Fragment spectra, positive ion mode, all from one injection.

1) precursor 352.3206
**S (above 20% of base peak)** 335.294 [C22H39O2+ loss of NH3] / 142.157 [C9H20N+] / 210.184 [C13H24NO+ loss of C9H18O] / 352.319 [C22H42NO2+ (precursor)] / 224.199 [C14H26NO+ loss of C8H16O] / 95.085 [C7H11+] / 128.143 [C8H18N+] / 109.101 [C8H13+] / 317.281 [C22H37O+ loss of H2O + NH3]
**M (5-20%)** 212.200 [C13H26NO+ loss of C9H16O] / 336.296 / 175.147 [C13H19+ loss of C9H23NO2] / 238.216 [C15H28NO+ loss of C7H14O] / 334.310 [C22H40NO+ loss of H2O] / 193.158 [C13H21O+ loss of C9H21NO] / 81.069 [C6H9+] / 83.085 [C6H11+] / 123.116 [C9H15+] / 135.116 [C10H15+] / 226.178 [C13H24NO2+ loss of C9H18] / 226.214 [C14H28NO+ loss of C8H14O] / 307.299 [C21H39O+ loss of CH3NO] / 163.148 [C12H19+ loss of C10H23NO2] / 127.111 [C8H15O+] / 121.100 / 211.178 / 223.168 [C14H23O2+ loss of C8H19N] / 209.152 [C13H21O2+ loss of C9H21N]
Interpretation: Composition C22H42NO2+; not identified further. Confidence 0.95. Retention 562 s.

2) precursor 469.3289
**S (above 20% of base peak)** 451.321 [C30H43O3+ loss of H2O] / 469.331 [C30H45O4+ (precursor)] / 245.152 [C16H21O2+] / 219.174 [C15H23O+] / 433.310 [C30H41O2+ loss of 2 H2O]
**M (5-20%)** 452.332 / 227.145 / 238.141 / 423.323 [C29H43O2+ loss of CH2O2] / 434.311 / 453.335 / 280.152 / 205.160 / 246.158 / 147.117 [C11H15+] / 149.093 / 219.208 / 109.100 [C8H13+] / 131.087 / 450.308 / 203.180 / 247.164 / 178.061 / 175.147 [C13H19+]
**W (below 5%)** 105.072 / 201.164 [C15H21+] / 233.188 [C16H25O+] / 163.145
Interpretation: Composition C30H45O4+; not identified further. Confidence 0.96. Retention 582 s.

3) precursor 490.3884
**S (above 20% of base peak)** 473.360 [C30H49O4+ loss of NH3] / 439.357 / 455.350 [C30H47O3+ loss of H2O + NH3] / 421.343 / 397.307 [C27H41O2+ loss of C3H11NO2] / 490.386 [C30H52NO4+ (precursor)] / 189.164 / 437.338 [C30H45O2+ loss of 2 H2O + NH3] / 333.244
**M (5-20%)** 175.148 [C13H19+] / 379.296 [C27H39O+ loss of C3H13NO3] / 474.368 [C30H50O4+•] / 135.115 [C10H15+] / 201.160 / 161.131 / 403.328 / 147.117 [C11H15+] / 456.366 / 231.176 / 121.099 / 191.178 [C14H23+] / 472.354 / 249.166 / 203.181 / 107.086 / 269.197 / 315.261 / 159.114
Interpretation: Composition C30H52NO4+; not identified further. Confidence 1.00. Retention 571 s.

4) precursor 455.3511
**S (above 20% of base peak)** 455.352 [C30H47O3+ (precursor)]
**M (5-20%)** 437.340 [C30H45O2+ loss of H2O] / 235.169 [C15H23O2+] / 217.196 / 438.345 / 397.308 [C27H41O2+ loss of C3H6O] / 189.163 [C14H21+]
**W (below 5%)** 315.233 / 203.180 / 201.163 [C15H21+] / 147.117 [C11H15+] / 121.099 / 109.100 [C8H13+] / 187.146 [C14H19+] / 419.336 / 297.255 [C22H33+ loss of C8H14O3] / 247.166 / 205.159 [C14H21O+] / 159.116 [C12H15+] / 149.131 / 205.197 / 161.132 / 123.117 / 191.180 / 217.157 [C15H21O+] / 173.133 / 175.146 / 119.086
Interpretation: Composition C30H47O3+; not identified further. Confidence 1.00. Retention 579 s.
Structure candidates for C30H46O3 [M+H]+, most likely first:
  Abruslactone A, CC12CC(OC1=O)C1(C)CCC3(C)C(=CCC4C5(C)CCC(O)C(C)(C)C5CCC43C)C1C2, p=0.08
  3-Hydroxy-11-ursen-28,13-olide, CC1CCC23CCC4(C)C5(C)CCC6C(C)(C)C(O)CCC6(C)C5C=CC4(OC2=O)C3C1C, p=0.06
  something else, p=0.86

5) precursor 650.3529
**S (above 20% of base peak)** 277.158 [C20H21O+] / 295.168 [C20H23O2+] / 235.147 [C18H19+] / 337.181 [C25H23N+•] / 573.306 [C32H45O9+ loss of C2H7NO2] / 265.158 [C19H21O+] / 247.147 [C19H19+] / 307.168 [C21H23O2+] / 249.163 [C19H21+]
**M (5-20%)** 184.072 [C9H12O4+•] / 425.231 [C26H33O5+] / 365.210 [C24H29O3+] / 233.133 / 278.162 / 259.149 / 253.157 [C18H21O+] / 173.095 [C12H13O+] / 383.225 [C17H35O9+] / 485.253 / 267.172 [C19H23O+] / 221.132 [C17H17+] / 219.116 [C17H15+] / 313.180 [C20H25O3+] / 355.189 [C22H27O4+] / 574.308 / 513.290 / 335.200 [C23H27O2+] / 234.138
Interpretation: Composition C34H52NO11+; not identified further. Confidence 1.00. Retention 583 s.

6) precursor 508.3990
**S (above 20% of base peak)** 229.195 [C17H25+] / 247.204 [C17H27O+] / 141.091 [C8H13O2+] / 121.101 / 215.178 [C16H23+] / 473.361 [C30H49O4+ loss of H2O + NH3] / 455.349 [C30H47O3+ loss of 2 H2O + NH3] / 161.131 / 187.146 [C14H19+] / 201.163 [C15H21+] / 109.101 [C8H13+] / 313.249 / 241.195 [C18H25+] / 367.301 / 173.133 / 147.118 / 175.148 [C13H19+] / 227.178 [C17H23+] / 95.084 / 259.204 [C18H27O+] / 107.086 [C8H11+] / 273.221 [C19H29O+] / 159.117 [C12H15+] / 135.115 / 149.132 / 199.148 [C15H19+] / 185.132 [C14H17+] / 457.364
Interpretation: Likely formula C30H50O5 ([M+NH4]+, ion C30H54NO5+). Confidence 0.95. Retention 587 s.

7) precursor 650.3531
**S (above 20% of base peak)** 277.158 [C20H21O+] / 295.169 [C20H23O2+] / 337.180 [C22H25O3+] / 573.305 [C32H45O9+ loss of C2H7NO2] / 235.148 [C18H19+] / 265.158 [C19H21O+] / 247.148 [C19H19+] / 307.168 [C21H23O2+] / 249.163 [C19H21+]
**M (5-20%)** 365.210 [C24H29O3+] / 253.158 [C18H21O+] / 425.232 [C26H33O5+] / 173.096 [C12H13O+] / 233.131 [C18H17+] / 259.147 [C20H19+] / 278.162 / 485.254 [C31H35NO4+•] / 383.221 [C24H31O4+] / 219.114 / 221.133 / 355.191 / 319.168 [C22H23O2+] / 313.180 [C20H25O3+] / 574.307 / 143.085 [C11H11+] / 513.284 [C30H41O7+ loss of C4H11NO4] / 296.174 / 335.200 [C23H27O2+]
Interpretation: Likely formula C34H48O11 ([M+NH4]+, ion C34H52NO11+). Confidence 1.00. Retention 585 s.

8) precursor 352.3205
**S (above 20% of base peak)** 335.294 [C22H39O2+ loss of NH3] / 142.159 [C9H20N+] / 210.184 [C13H24NO+ loss of C9H18O] / 352.320 [C22H42NO2+ (precursor)] / 95.085 [C7H11+] / 156.174 [C10H22N+ loss of C12H20O2] / 212.200 [C13H26NO+ loss of C9H16O] / 317.282 [C22H37O+ loss of H2O + NH3]
**M (5-20%)** 81.070 [C6H9+] / 109.101 [C8H13+] / 336.297 / 209.152 [C13H21O2+ loss of C9H21N] / 175.147 [C13H19+ loss of C9H23NO2] / 196.170 / 193.159 / 123.116 [C9H15+] / 226.180 [C13H24NO2+ loss of C9H18] / 163.147 [C12H19+ loss of C10H23NO2] / 149.132 / 161.132 / 224.199 [C14H26NO+ loss of C8H16O] / 141.127 [C9H17O+] / 198.185 [C12H24NO+ loss of C10H18O] / 334.309 [C22H40NO+ loss of H2O] / 83.085 [C6H11+] / 173.132 [C13H17+ loss of C9H25NO2] / 97.101 [C7H13+] / 135.117
Interpretation: Composition C22H42NO2+; not identified further. Confidence 0.95. Retention 567 s.

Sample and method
Organism: Euphorbia myrsinites
Mass spectrometer: Maxis II q-TOF
Preparation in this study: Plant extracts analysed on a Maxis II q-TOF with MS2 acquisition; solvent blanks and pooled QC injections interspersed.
Dataset: Various plant parts
